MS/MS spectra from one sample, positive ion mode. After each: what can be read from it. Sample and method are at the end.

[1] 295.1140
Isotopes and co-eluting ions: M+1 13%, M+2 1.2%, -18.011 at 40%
81.033 (5%) (C5H5O+)
87.055 (18%) (C3H7N2O+)
133.061 (14%) (C4H9N2O3+)
150.055 (7%) (C8H8NO2+)
156.011 (7%)
192.033 (14%)
194.045 (17%) (C9H8NO4+)
197.092 (7%) (C9H13N2O3+ (loss of CH6O5))
211.072 (98%) (C9H11N2O4+ (loss of CH8O4))
214.017 (20%)
241.029 (7%)
241.081 (8%)
259.041 (33%)
259.093 (100%) (C10H15N2O6+ (loss of 2 H2O))
260.023 (7%)
277.052 (6%)
277.103 (22%) (C10H17N2O7+ (loss of H2O))
295.117 (6%) (C10H19N2O8+ (precursor))
ID: C10H19N2O8+; most likely C10H18N2O8 as [M+H]+. No structure assigned. tR 558 s. Energy setting: 30.
Structure candidates for C10H18N2O8 [M+H]+, most likely first: NC(=O)CC(N)C(=O)OC(C=O)C(O)C(O)C(O)CO 0.15; NC(=O)CC(NC(C=O)C(O)C(O)C(O)CO)C(=O)O (in silico) 0.05; something else 0.80

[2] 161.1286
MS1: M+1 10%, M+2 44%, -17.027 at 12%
72.081 (100%) (C4H10N+ (loss of C3H7NO2))
84.081 (74%) (C5H10N+ (loss of C2H7NO2))
98.097 (4%)
116.107 (2%)
130.086 (37%) (C6H12NO2+ (loss of CH5N))
144.102 (38%) (C7H14NO2+ (loss of NH3))
161.129 (23%) (C7H17N2O2+ (precursor))
ID: The ion is C7H17N2O2+. Likely class: Carboxylic acids and derivatives. tR 558 s. Energy setting: 30.

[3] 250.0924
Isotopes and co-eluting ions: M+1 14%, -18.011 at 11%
60.045 (12%) (C2H6NO+)
84.044 (18%) (C4H6NO+)
88.039 (24%) (C3H6NO2+)
97.029 (52%) (C5H5O2+)
106.050 (37%) (C3H8NO3+)
118.050 (28%) (C4H8NO3+)
126.055 (12%) (C6H8NO2+)
127.039 (15%) (C6H7O3+)
130.050 (67%) (C5H8NO3+)
142.050 (15%) (C6H8NO3+)
143.058 (18%)
172.061 (37%) (C7H10NO4+ (loss of C2H6O3))
184.061 (30%) (C8H10NO4+ (loss of CH6O3))
186.076 (12%) (C8H12NO4+ (loss of CH2O2 + H2O))
202.071 (18%) (C8H12NO5+ (loss of CH4O2))
204.087 (16%) (C8H14NO5+ (loss of CH2O2))
232.082 (100%) (C9H14NO6+ (loss of H2O))
250.092 (85%) (C9H16NO7+ (precursor))
ID: The ion is C9H16NO7+. tR 558 s. Energy setting: 30.
Structure candidates for C9H17NO8 [M+H-H2O]+, most likely first: N-(1-Deoxy-1-fructosyl)serine, O=C(O)C(CO)NCC1(O)OC(CO)C(O)C1O 0.06; O=C(O)C(CO)NCC(=O)C(O)C(O)C(O)CO 0.05; O=C(O)C(CO)NCC1(O)OCC(O)C(O)C1O 0.05; O=CC(NC(CO)C(=O)O)C(O)C(O)C(O)CO (in silico) 0.03; something else 0.81

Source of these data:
Organism or sample type: Arabidopsis thaliana
Instrument: Thermo Q Exactive HF hybrid Orbitrap
Material: plant tissue
Method: HILIC amide, positive mode
Project: Arabidopsis Nit1 knockout metabolomics
